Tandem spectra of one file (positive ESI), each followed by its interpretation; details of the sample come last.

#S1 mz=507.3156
* pic 54.9062 / 62
* pic 74.0971 / 323 = C4H12N+
* pic 74.1011 / 64
* pic 83.0498 / 84 = C5H7O+
* pic 157.1017 / 59 = C12H13+
* pic 189.0912 / 71 = C12H13O2+
* pic 229.1235 / 73 = C15H17O2+
* pic 253.1214 / 61
* pic 303.3206 / 78
* pic 324.3597 / 64
* pic 353.1411 / 78
* pic 468.2900 / 60
* pic 489.1686 / 80
* pic 507.3152 / 999 = C24H44N4NaO6+ (precursor)
Call: C24H44N4NaO6+; most likely C24H44N4O6 as [M+Na]+. No structure assigned. Another ion of the same compound would help confirm this. Confidence 0.91. Eluted at 3.9 min.

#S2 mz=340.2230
* pic 59.0499 / 210 = C3H7O+
* pic 74.0970 / 819 = C4H12N+
* pic 114.0552 / 749 = C5H8NO2+
* pic 126.0551 / 183 = C6H8NO2+
* pic 138.0913 / 208 = C8H12NO+
* pic 164.1073 / 144 = C10H14NO+ loss of C7H16N2O3
* pic 182.1176 / 313 = C10H16NO2+ loss of C7H14N2O2
* pic 196.1335 / 999 = C11H18NO2+ loss of C6H12N2O2
* pic 213.1606 / 174 = C11H21N2O2+ loss of C6H9NO2
* pic 219.2387 / 199
* pic 276.1266 / 176
* pic 304.1217 / 142
* pic 322.1302 / 194
* pic 323.1960 / 385
Call: Best ion formula, uncertain: C17H30N3O4+. Another ion of the same compound would help confirm this. Confidence 0.69. Eluted at 4.0 min.

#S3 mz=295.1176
* pic 59.0498 / 999 = C3H7O+
* pic 103.0757 / 106 = C5H11O2+ loss of C10H8O4
* pic 107.0859 / 116 = C8H11+ loss of C7H8O6
* pic 119.0859 / 118 = C9H11+ loss of C6H8O6
* pic 145.1012 / 120 = C11H13+ loss of C4H6O6
* pic 157.1013 / 120 = C12H13+ loss of C3H6O6
* pic 159.1177 / 126 = C12H15+ loss of C3H4O6
* pic 161.0964 / 182 = C11H13O+ loss of C4H6O5
* pic 163.0757 / 102 = C10H11O2+ loss of C5H8O4
* pic 175.1122 / 149 = C12H15O+ loss of C3H4O5
* pic 189.0915 / 142 = C12H13O2+ loss of C3H6O4
* pic 203.1066 / 226 = C13H15O2+ loss of C2H4O4
* pic 231.1010 / 197
* pic 249.1132 / 139 = C14H17O4+ loss of CH2O2
Call: C15H19O6+; most likely C15H18O6 as [M+H]+. No structure assigned. Confidence 0.93. Eluted at 4.0 min.
Chance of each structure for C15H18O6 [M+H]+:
- 0.10 Merrilactone A, CC12OC3C4(C)C(=O)OCC4(C)C4(CC1O)OC(=O)CC324
- 0.90 none of these

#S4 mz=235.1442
* pic 105.0702 / 34
* pic 119.0859 / 46 = C9H11+ loss of C4H8N2O2
* pic 133.1014 / 42 = C10H13+ loss of C3H6N2O2
* pic 145.1011 / 44 = C11H13+ loss of C2H6N2O2
* pic 147.0805 / 49 = C10H11O+ loss of C3H8N2O
* pic 161.0964 / 54 = C11H13O+ loss of C2H6N2O
* pic 175.0752 / 35
* pic 175.1123 / 46 = C12H15O+ loss of CH4N2O
* pic 189.0910 / 76 = C12H13O2+ loss of CH6N2
* pic 189.1274 / 46
* pic 190.1227 / 999 = C12H16NO+ loss of CH3NO
* pic 191.1304 / 104 = C12H17NO+•
* pic 217.1232 / 29
* pic 235.1457 / 289 = C13H19N2O2+ (precursor)
Call: C13H19N2O2+; most likely C13H18N2O2 as [M+H]+. No structure assigned. Confidence 0.87. Eluted at 4.2 min.

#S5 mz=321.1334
* pic 145.1011 / 394 = C11H13+ loss of C6H8O6
* pic 159.1174 / 413 = C12H15+ loss of C5H6O6
* pic 171.1169 / 456 = C13H15+ loss of C4H6O6
* pic 173.0964 / 560 = C12H13O+ loss of C5H8O5
* pic 182.0812 / 403
* pic 187.1115 / 434 = C13H15O+ loss of C4H6O5
* pic 204.1151 / 859 = C13H16O2+•
* pic 215.1064 / 499 = C14H15O2+ loss of C3H6O4
* pic 229.1224 / 637 = C15H17O2+ loss of C2H4O4
* pic 232.1101 / 999 = C14H16O3+•
* pic 257.1168 / 732
* pic 275.1279 / 593 = C16H19O4+ loss of CH2O2
* pic 303.1243 / 413 = C17H19O5+ loss of H2O
* pic 321.1343 / 566 = C17H21O6+ (precursor)
Call: C17H21O6+; most likely C17H20O6 as [M+H]+. No structure assigned. Confidence 0.92. Eluted at 4.4 min.
Chance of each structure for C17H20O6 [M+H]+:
- 0.07 CC(C)(C)C12CC3OC(=O)C4(CCCC34C13COC(=O)C3=O)O2
- 0.05 CC1(C)CC2(O)C(=O)OC3OC45CCCC46C(CC1C326)OC5=O
- 0.05 Oidiolactone A, COC1OC(=O)C=C2C3(C)CCCC4(C)C(=O)OC(C43)C3OC213
- 0.83 none of these

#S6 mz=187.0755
* pic 55.9351 / 78
* pic 88.1126 / 65
* pic 89.1159 / 61
* pic 91.0546 / 59 = C7H7+ loss of C5H4O2
* pic 115.0546 / 77 = C9H7+ loss of C3H4O2
* pic 128.0621 / 63
* pic 131.0491 / 55 = C9H7O+ loss of C3H4O
* pic 131.0857 / 164 = C10H11+ loss of C2O2
* pic 145.1013 / 59
* pic 159.0443 / 825 = C10H7O2+ loss of C2H4
* pic 159.0804 / 200 = C11H11O+ loss of CO
* pic 159.1172 / 97
* pic 181.9506 / 56
* pic 187.0754 / 999 = C12H11O2+ (precursor)
Call: Ion formula C12H11O2+; adduct and structure open. Confidence 0.94. Eluted at 4.4 min.

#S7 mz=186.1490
* pic 55.9351 / 81
* pic 67.0549 / 41 = C5H7+ loss of C5H13NO2
* pic 71.0498 / 424 = C4H7O+ loss of C6H13NO
* pic 71.0862 / 77 = C5H11+ loss of C5H9NO2
* pic 81.0705 / 126 = C6H9+ loss of C4H11NO2
* pic 88.1126 / 999 = C5H14N+ loss of C5H6O2
* pic 90.9480 / 42
* pic 98.0603 / 45 = C5H8NO+ loss of C5H12O
* pic 99.0445 / 240 = C5H7O2+ loss of C5H13N
* pic 100.9891 / 51
* pic 128.9508 / 48
* pic 146.9615 / 42
* pic 181.9509 / 53
* pic 186.1489 / 847 = C10H20NO2+ (precursor)
Call: C10H20NO2+; most likely C10H19NO2 as [M+H]+. No structure assigned. Confidence 0.94. Eluted at 4.4 min.
Chance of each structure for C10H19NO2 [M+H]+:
- 0.24 N-(2-methylbutyl)-4-oxopentanamide, CCC(C)CNC(=O)CCC(C)=O
- 0.05 4-oxo-N-pentylpentanamide, CCCCCNC(=O)CCC(C)=O
- 0.71 none of these

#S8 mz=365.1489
* pic 74.0972 / 90
* pic 98.9846 / 999 = H4O4P+
* pic 127.0157 / 781 = C2H8O4P+
* pic 145.1013 / 91 = C11H13+
* pic 155.0469 / 704 = C4H12O4P+
* pic 157.1013 / 86 = C12H13+
* pic 183.0783 / 605 = C6H16O4P+ loss of C6H15O4P
* pic 187.1119 / 88
* pic 213.1280 / 86
* pic 241.1239 / 89
* pic 255.1378 / 125
* pic 301.1435 / 157
* pic 329.1384 / 85
* pic 347.1525 / 97
Call: Ion formula C12H31O8P2+; adduct and structure open. Confidence 1.00. Eluted at 4.5 min.

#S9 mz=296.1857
* pic 57.0705 / 55 = C4H9+
* pic 74.0970 / 524 = C4H12N+
* pic 95.0860 / 103 = C7H11+
* pic 100.0761 / 474 = C5H10NO+ loss of C11H16O3
* pic 122.0602 / 119 = C7H8NO+ loss of C9H18O3
* pic 123.0807 / 750 = C8H11O+ loss of C8H15NO3
* pic 137.0962 / 411 = C9H13O+ loss of C7H13NO3
* pic 165.0914 / 124 = C10H13O2+ loss of C6H13NO2
* pic 183.1018 / 267 = C10H15O3+ loss of C6H11NO
* pic 197.1173 / 999 = C11H17O3+ loss of C5H9NO
* pic 236.1274 / 74
* pic 250.1443 / 61 = C14H20NO3+ loss of C2H6O
* pic 278.1395 / 78
* pic 296.1880 / 97 = C16H26NO4+ (precursor)
Call: Ion formula C16H26NO4+; adduct and structure open. Confidence 0.99. Eluted at 4.6 min.

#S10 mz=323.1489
* pic 145.1007 / 658 = C11H13+ loss of C6H10O6
* pic 157.1012 / 630 = C12H13+ loss of C5H10O6
* pic 171.1171 / 743 = C13H15+ loss of C4H8O6
* pic 173.0956 / 531 = C12H13O+ loss of C5H10O5
* pic 175.1120 / 560 = C12H15O+ loss of C5H8O5
* pic 187.1125 / 507 = C13H15O+ loss of C4H8O5
* pic 189.0915 / 627 = C12H13O2+ loss of C5H10O4
* pic 203.1071 / 622 = C13H15O2+ loss of C4H8O4
* pic 217.1224 / 788 = C14H17O2+ loss of C3H6O4
* pic 231.1389 / 815 = C15H19O2+ loss of C2H4O4
* pic 259.1328 / 999 = C16H19O3+ loss of CH2O2 + H2O
* pic 277.1436 / 650 = C16H21O4+ loss of CH2O2
* pic 305.1394 / 628 = C17H21O5+ loss of H2O
* pic 323.1529 / 649 = C17H23O6+ (precursor)
Call: C17H23O6+; most likely C17H22O6 as [M+H]+. No structure assigned. Confidence 0.88. Eluted at 4.6 min.

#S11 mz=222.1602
* pic 58.0658 / 999 = C3H8N+ loss of C9H12N2O
* pic 69.0341 / 54 = C4H5O+ loss of C8H15N3
* pic 86.0606 / 615 = C4H8NO+ loss of C8H12N2
* pic 93.0703 / 42 = C7H9+ loss of C5H11N3O
* pic 98.0969 / 51 = C6H12N+ loss of C6H8N2O
* pic 110.0968 / 171 = C7H12N+ loss of C5H8N2O
* pic 138.0911 / 76 = C8H12NO+ loss of C4H8N2
* pic 176.1059 / 60
* pic 177.1274 / 43
* pic 180.1010 / 49
* pic 195.1496 / 220 = C11H19N2O+ loss of HCN
* pic 204.0665 / 55
* pic 204.1017 / 249
* pic 218.9208 / 71
Call: Ion formula C12H20N3O+; adduct and structure open. Confidence 0.96. Eluted at 4.8 min.

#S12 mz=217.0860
* pic 133.1013 / 149 = C10H13+ loss of C3O3
* pic 143.0859 / 325 = C11H11+ loss of C2H2O3
* pic 145.1011 / 212 = C11H13+ loss of C2O3
* pic 147.0809 / 193 = C10H11O+ loss of C3H2O2
* pic 157.1012 / 269
* pic 161.0595 / 154 = C10H9O2+ loss of C3H4O
* pic 161.0961 / 362 = C11H13O+ loss of C2O2
* pic 171.0806 / 999 = C12H11O+ loss of CH2O2
* pic 171.1167 / 666
* pic 175.1105 / 160
* pic 189.0907 / 925 = C12H13O2+ loss of CO
* pic 189.1264 / 180
* pic 199.0765 / 230 = C13H11O2+ loss of H2O
* pic 217.0837 / 493
Call: Ion formula C13H13O3+; adduct and structure open. Confidence 1.00. Eluted at 4.9 min.

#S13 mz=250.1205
* pic 69.0705 / 195 = C5H9+ loss of C6H12ClNO3
* pic 83.0498 / 17
* pic 85.0654 / 41 = C5H9O+ loss of C6H12ClNO2
* pic 105.0470 / 78 = C5H10Cl+ loss of C6H11NO3
* pic 111.0445 / 39
* pic 122.0734 / 154 = C5H13ClN+ loss of C6H8O3
* pic 168.1384 / 29
* pic 186.1046 / 33
* pic 190.1003 / 11
* pic 204.1151 / 999 = C10H19ClNO+ loss of CH2O2
* pic 214.0993 / 21
* pic 232.1100 / 579 = C11H19ClNO2+ loss of H2O
Call: C11H21ClNO3+; most likely C11H20ClNO3 as [M+H]+. No structure assigned. Class: Fatty Acyls. Confidence 0.97. Eluted at 4.9 min.
Chance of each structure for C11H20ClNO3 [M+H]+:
- 0.21 O=C(O)CCCCC(=O)NCCCCCCl (in silico)
- 0.79 none of these

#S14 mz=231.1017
* pic 145.0646 / 98 = C10H9O+ loss of C4H6O2
* pic 157.1011 / 113 = C12H13+ loss of C2H2O3
* pic 159.0806 / 128 = C11H11O+ loss of C3H4O2
* pic 161.0965 / 97 = C11H13O+ loss of C3H2O2
* pic 171.0805 / 263 = C12H11O+ loss of C2H4O2
* pic 171.1167 / 116
* pic 172.0879 / 91
* pic 173.0963 / 453 = C12H13O+ loss of C2H2O2
* pic 175.1118 / 91 = C12H15O+ loss of C2O2
* pic 185.0963 / 220 = C13H13O+ loss of CH2O2
* pic 185.1326 / 177
* pic 187.1121 / 82 = C13H15O+ loss of CO2
* pic 189.0911 / 999 = C12H13O2+ loss of C2H2O
* pic 231.1017 / 806 = C14H15O3+ (precursor)
Call: Ion formula C14H15O3+; adduct and structure open. May be an in-source fragment. Confidence 1.00. Eluted at 5.1 min.

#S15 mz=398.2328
* pic 57.0705 / 96 = C4H9+
* pic 74.0971 / 999 = C4H12N+
* pic 119.0857 / 28
* pic 135.0809 / 27
* pic 171.1181 / 31
* pic 173.0974 / 29
* pic 202.1593 / 712 = C14H20N+ loss of C10H12O4
* pic 223.9646 / 36
* pic 243.1019 / 46 = C15H15O3+ loss of C9H17NO
* pic 271.1326 / 36
* pic 317.1365 / 50
* pic 363.1418 / 50
* pic 380.2224 / 25
* pic 398.2323 / 687 = C24H32NO4+ (precursor)
Call: Best ion formula, uncertain: C24H32NO4+. Confidence 0.64. Eluted at 5.2 min.

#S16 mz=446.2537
* pic 57.0706 / 36 = C4H9+
* pic 74.0970 / 504 = C4H12N+
* pic 83.0495 / 18
* pic 89.0599 / 18
* pic 204.1744 / 37 = C14H22N+
* pic 245.1180 / 18
* pic 428.1814 / 35
* pic 428.2437 / 346 = C25H34NO5+ loss of H2O
* pic 446.2535 / 999 = C25H36NO6+ (precursor)
Call: Best formula C25H35NO6 as [M+H]+; not identified further. Eluted at 5.3 min.

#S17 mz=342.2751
* pic 55.0549 / 56 = C4H7+
* pic 71.0861 / 73 = C5H11+
* pic 74.0970 / 230 = C4H12N+
* pic 83.0861 / 395 = C6H11+
* pic 88.1126 / 149 = C5H14N+
* pic 100.1128 / 74 = C6H14N+
* pic 128.1072 / 723 = C7H14NO+
* pic 145.1334 / 121 = C7H17N2O+ loss of C11H19NO2
* pic 170.1540 / 744 = C10H20NO+ loss of C8H16N2O2
* pic 198.1490 / 999 = C11H20NO2+ loss of C7H16N2O
* pic 227.1759 / 62 = C12H23N2O2+ loss of C6H13NO
* pic 255.1700 / 311
* pic 314.2815 / 72 = C17H36N3O2+ loss of CO
* pic 342.2759 / 109 = C18H36N3O3+ (precursor)
Call: Ion formula C18H36N3O3+; adduct and structure open. Confidence 0.99. Eluted at 5.3 min.

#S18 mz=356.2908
* pic 57.0706 / 76 = C4H9+
* pic 72.0450 / 128 = C3H6NO+
* pic 74.0971 / 831 = C4H12N+
* pic 83.0863 / 73 = C6H11+
* pic 88.1125 / 164 = C5H14N+
* pic 100.1126 / 377 = C6H14N+
* pic 110.0603 / 66 = C6H8NO+
* pic 142.1228 / 839 = C8H16NO+
* pic 159.1492 / 193 = C8H19N2O+ loss of C11H19NO2
* pic 170.1543 / 760 = C10H20NO+ loss of C9H18N2O2
* pic 198.1491 / 999 = C11H20NO2+ loss of C8H18N2O
* pic 210.1490 / 225 = C12H20NO2+ loss of C7H18N2O
* pic 228.1593 / 76 = C12H22NO3+ loss of C7H16N2
* pic 269.1864 / 294 = C14H25N2O3+ loss of C5H13N
Call: C19H38N3O3+; most likely C19H37N3O3 as [M+H]+. No structure assigned. Confidence 0.98. Eluted at 5.4 min.

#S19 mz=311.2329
* pic 81.0704 / 114 = C6H9+
* pic 93.0705 / 135 = C7H9+
* pic 97.0652 / 136 = C6H9O+
* pic 100.0763 / 94 = C5H10NO+
* pic 107.0859 / 163 = C8H11+
* pic 111.0443 / 98 = C6H7O2+
* pic 121.1011 / 83 = C9H13+ loss of C8H18N2O3
* pic 128.0710 / 124 = C6H10NO2+ loss of C11H21NO
* pic 149.1326 / 959 = C11H17+ loss of C6H14N2O3
* pic 167.1432 / 305 = C11H19O+ loss of C6H12N2O2
* pic 184.1699 / 517 = C11H22NO+ loss of C6H9NO2
* pic 250.2180 / 84 = C16H28NO+ loss of CH3NO2
* pic 266.2115 / 735 = C16H28NO2+ loss of CH3NO
* pic 294.2065 / 999 = C17H28NO3+ loss of NH3
Call: Best ion formula, uncertain: C17H31N2O3+. Confidence 0.82. Eluted at 5.5 min.

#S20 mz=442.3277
* pic 74.0970 / 170 = C4H12N+
* pic 88.1126 / 169 = C5H14N+
* pic 100.1125 / 287 = C6H14N+
* pic 128.0707 / 140 = C6H10NO2+
* pic 170.1540 / 768 = C10H20NO+
* pic 182.1541 / 350 = C11H20NO+
* pic 198.1489 / 999 = C11H20NO2+
* pic 209.1649 / 130 = C12H21N2O+
* pic 210.1489 / 995 = C12H20NO2+
* pic 228.1595 / 224 = C12H22NO3+
* pic 245.1859 / 159 = C12H25N2O3+ loss of C11H19NO2
* pic 297.2536 / 137 = C17H33N2O2+ loss of C6H11NO3
* pic 337.2119 / 165
* pic 424.3169 / 156 = C23H42N3O4+ loss of H2O
Call: Ion formula C23H44N3O5+; adduct and structure open. Confidence 0.98. Eluted at 5.8 min.

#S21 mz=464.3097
* pic 57.0705 / 46 = C4H9+
* pic 74.0971 / 587 = C4H12N+
* pic 217.0834 / 14
* pic 235.7558 / 12
* pic 336.2622 / 190 = C17H35N3NaO2+ loss of C6H8O3
* pic 377.2051 / 18
* pic 446.2938 / 12
* pic 464.3094 / 999 = C23H43N3NaO5+ (precursor)
Call: C23H43N3NaO5+; most likely C23H43N3O5 as [M+Na]+. No structure assigned. Another ion of the same compound would help confirm this. Confidence 0.90. Eluted at 5.8 min.

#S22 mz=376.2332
* pic 74.0971 / 165
* pic 87.0444 / 29
* pic 89.0602 / 670 = C4H9O2+
* pic 91.0546 / 33
* pic 93.0703 / 187 = C7H9+
* pic 95.0496 / 33
* pic 119.0858 / 29
* pic 121.0650 / 999 = C8H9O+
* pic 133.0860 / 235 = C6H13O3+
* pic 147.0807 / 69 = C10H11O+
* pic 165.0912 / 307 = C10H13O2+
* pic 177.1116 / 33
* pic 209.1166 / 53
* pic 359.2045 / 28
Call: Ion formula C18H34NO7+; adduct and structure open. Confidence 1.00. Eluted at 5.8 min.

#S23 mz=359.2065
* pic 74.0971 / 73
* pic 89.0602 / 463 = C4H9O2+
* pic 91.0550 / 72 = C7H7+
* pic 93.0704 / 269 = C7H9+
* pic 121.0651 / 999 = C8H9O+
* pic 133.0857 / 106 = C6H13O3+
* pic 165.0914 / 187 = C10H13O2+ loss of C8H18O5
* pic 171.1171 / 71 = C13H15+ loss of C5H16O7
* pic 267.1380 / 101
* pic 285.1491 / 73
* pic 295.1324 / 83
* pic 313.1433 / 79
* pic 313.1798 / 84
* pic 341.1378 / 75
Call: C18H31O7+; most likely C18H30O7 as [M+H]+. No structure assigned. Confidence 0.95. Eluted at 5.8 min.
Chance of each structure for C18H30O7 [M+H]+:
- 0.44 OCCOCCOCCOCCOCCOCCOc1ccccc1
- 0.56 none of these

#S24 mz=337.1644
* pic 59.0499 / 999 = C3H7O+
* pic 74.0970 / 357
* pic 87.0445 / 347 = C4H7O2+
* pic 119.0855 / 267 = C9H11+
* pic 133.1010 / 250 = C10H13+
* pic 145.1011 / 239 = C11H13+ loss of C7H12O6
* pic 159.1169 / 224 = C12H15+ loss of C6H10O6
* pic 171.1165 / 269 = C13H15+ loss of C5H10O6
* pic 185.1324 / 228 = C14H17+ loss of C4H8O6
* pic 231.1376 / 236
* pic 245.1535 / 382 = C16H21O2+ loss of C2H4O4
* pic 255.1368 / 261
* pic 273.1486 / 429 = C17H21O3+ loss of CH2O2 + H2O
* pic 319.1540 / 228 = C18H23O5+ loss of H2O
Call: C18H25O6+; most likely C18H24O6 as [M+H]+. No structure assigned. Confidence 0.94. Eluted at 6.0 min.

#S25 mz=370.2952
* pic 57.0707 / 45 = C4H9+
* pic 72.0814 / 999 = C4H10N+
* pic 74.0970 / 414
* pic 81.0704 / 112 = C6H9+
* pic 95.0862 / 33 = C7H11+
* pic 97.0655 / 19
* pic 98.0967 / 54 = C6H12N+
* pic 123.1170 / 171 = C9H15+
* pic 133.1018 / 23
* pic 154.1595 / 28 = C10H20N+
* pic 217.1436 / 24
* pic 218.9172 / 63
* pic 307.1524 / 31
* pic 370.2956 / 452 = C21H40NO4+ (precursor)
Call: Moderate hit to Methyl 1,2,2,6,6-pentamethyl-4-piperidinyl sebacate, COC(=O)CCCCCCCCC(=O)OC1CC(C)(C)N(C)C(C)(C)C1; C21H39NO4 as [M+H]+. The formula is firmer than the structure. Eluted at 6.0 min.

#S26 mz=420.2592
* pic 57.0706 / 132 = C4H9+
* pic 71.0863 / 66 = C5H11+
* pic 74.0970 / 999
* pic 85.1018 / 44 = C6H13+
* pic 87.0447 / 43 = C4H7O2+
* pic 89.0602 / 652 = C4H9O2+
* pic 93.0704 / 162 = C7H9+
* pic 121.0649 / 898 = C8H9O+
* pic 133.0859 / 244 = C6H13O3+
* pic 147.0804 / 60 = C10H11O+
* pic 149.0237 / 38
* pic 165.0907 / 325 = C10H13O2+
* pic 177.1127 / 47 = C8H17O4+
* pic 209.1170 / 74 = C12H17O3+
Call: Ion formula C20H38NO8+; adduct and structure open. Class: Phenol ethers. Confidence 0.99. Eluted at 6.0 min.

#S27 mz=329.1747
* pic 74.0970 / 526
* pic 157.1014 / 492 = C12H13+ loss of C8H12O4
* pic 171.1169 / 578 = C13H15+ loss of C7H10O4
* pic 183.1170 / 486 = C14H15+ loss of C6H10O4
* pic 195.1171 / 449 = C15H15+ loss of C5H10O4
* pic 223.1480 / 440 = C17H19+ loss of C3H6O4
* pic 237.1278 / 431 = C17H17O+ loss of C3H8O3
* pic 241.1223 / 485 = C16H17O2+ loss of C4H8O2
* pic 255.1387 / 421 = C17H19O2+ loss of C3H6O2
* pic 269.1541 / 442 = C18H21O2+ loss of C2H4O2
* pic 283.1331 / 594 = C18H19O3+ loss of C2H6O
* pic 283.1700 / 999 = C19H23O2+ loss of CH2O2
* pic 311.1650 / 554 = C20H23O3+ loss of H2O
* pic 329.1767 / 973 = C20H25O4+ (precursor)
Call: Ion formula C20H25O4+; adduct and structure open. Confidence 1.00. Eluted at 6.1 min.

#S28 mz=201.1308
* pic 69.0705 / 82 = C5H9+ loss of C6H12OS
* pic 77.0062 / 401 = C2H5OS+ loss of C9H16
* pic 81.0704 / 66 = C6H9+ loss of C5H12OS
* pic 95.0860 / 147 = C7H11+ loss of C4H10OS
* pic 109.1014 / 37 = C8H13+ loss of C3H8OS
* pic 125.1324 / 97 = C9H17+ loss of C2H4OS
* pic 145.1012 / 61
* pic 151.1482 / 78 = C11H19+ loss of H2OS
* pic 155.0858 / 33
* pic 157.1012 / 41
* pic 159.1163 / 43
* pic 173.0964 / 48
* pic 173.1331 / 44
* pic 201.1306 / 999 = C11H21OS+ (precursor)
Call: Ion formula C11H21OS+; adduct and structure open. Confidence 0.95. Eluted at 6.2 min.

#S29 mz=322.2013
* pic 69.0340 / 41 = C4H5O+
* pic 74.0970 / 37 = C4H12N+
* pic 121.0651 / 288 = C8H9O+
* pic 124.0759 / 204 = C7H10NO+ loss of C11H18O3
* pic 138.0913 / 94 = C8H12NO+ loss of C10H16O3
* pic 192.1384 / 75 = C12H18NO+ loss of C6H10O3
* pic 219.2592 / 38
* pic 220.1331 / 88 = C13H18NO2+ loss of C5H10O2
* pic 222.1491 / 50 = C13H20NO2+ loss of C5H8O2
* pic 238.1443 / 41 = C13H20NO3+ loss of C5H8O
* pic 278.1743 / 41
* pic 286.1813 / 69 = C18H24NO2+ loss of 2 H2O
* pic 304.1908 / 428 = C18H26NO3+ loss of H2O
* pic 322.2014 / 999 = C18H28NO4+ (precursor)
Call: Ion formula C18H28NO4+; adduct and structure open. Confidence 1.00. Eluted at 6.3 min.

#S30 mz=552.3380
* pic 57.0706 / 49 = C4H9+
* pic 74.0971 / 516
* pic 87.0444 / 63 = C4H7O2+
* pic 89.0602 / 593 = C4H9O2+
* pic 91.0545 / 43 = C7H7+
* pic 93.0704 / 174 = C7H9+
* pic 119.0859 / 35
* pic 121.0651 / 999 = C8H9O+
* pic 133.0860 / 240 = C6H13O3+
* pic 147.0802 / 58 = C10H11O+
* pic 165.0912 / 261 = C10H13O2+
* pic 177.1122 / 52 = C8H17O4+
* pic 209.1168 / 69
* pic 218.7811 / 79
Call: Ion formula C26H50NO11+; adduct and structure open. Class: Phenol ethers. Confidence 0.96. Eluted at 6.4 min.

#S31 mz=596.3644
* pic 57.0706 / 63 = C4H9+
* pic 74.0970 / 725
* pic 87.0446 / 106 = C4H7O2+
* pic 89.0602 / 695 = C4H9O2+
* pic 91.0546 / 47 = C7H7+
* pic 93.0703 / 224 = C7H9+
* pic 95.0498 / 63 = C6H7O+
* pic 103.0543 / 40
* pic 121.0650 / 999 = C8H9O+
* pic 133.0860 / 313 = C6H13O3+
* pic 135.0804 / 42 = C9H11O+
* pic 147.0810 / 72 = C10H11O+
* pic 165.0910 / 311 = C10H13O2+
* pic 177.1117 / 49 = C8H17O4+
Call: Ion formula C28H54NO12+; adduct and structure open. Class: Phenol ethers. Confidence 0.95. Eluted at 6.5 min.

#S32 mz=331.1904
* pic 107.0860 / 209 = C8H11+
* pic 119.0861 / 139 = C9H11+
* pic 157.1016 / 246 = C12H13+ loss of C8H14O4
* pic 171.1169 / 179 = C13H15+ loss of C7H12O4
* pic 183.1173 / 132 = C14H15+ loss of C6H12O4
* pic 197.1334 / 135 = C15H17+ loss of C5H10O4
* pic 199.1482 / 175 = C15H19+ loss of C5H8O4
* pic 231.1389 / 142 = C15H19O2+ loss of C5H8O2
* pic 267.1741 / 216 = C19H23O+ loss of CH2O2 + H2O
* pic 285.1490 / 169 = C18H21O3+ loss of C2H6O
* pic 285.1850 / 460 = C19H25O2+ loss of CH2O2
* pic 295.1699 / 137 = C20H23O2+ loss of 2 H2O
* pic 313.1798 / 999 = C20H25O3+ loss of H2O
* pic 331.1909 / 381 = C20H27O4+ (precursor)
Call: Ion formula C20H27O4+; adduct and structure open. Confidence 1.00. Eluted at 6.5 min.

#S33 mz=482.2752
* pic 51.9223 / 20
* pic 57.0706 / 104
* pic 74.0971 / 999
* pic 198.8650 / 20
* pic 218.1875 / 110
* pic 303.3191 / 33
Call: No confident match or formula. Eluted at 6.5 min.

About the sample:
Source given for the study: environmental samples
Instrument: Q Exactive HF
Preparation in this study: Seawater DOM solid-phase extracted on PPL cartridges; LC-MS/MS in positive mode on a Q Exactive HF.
Extract: PPL solid-phase extraction
Material: seawater dissolved organic matter
Setting: incubation experiment E1
Method: LC-MS/MS positive mode, Q Exactive HF
Study: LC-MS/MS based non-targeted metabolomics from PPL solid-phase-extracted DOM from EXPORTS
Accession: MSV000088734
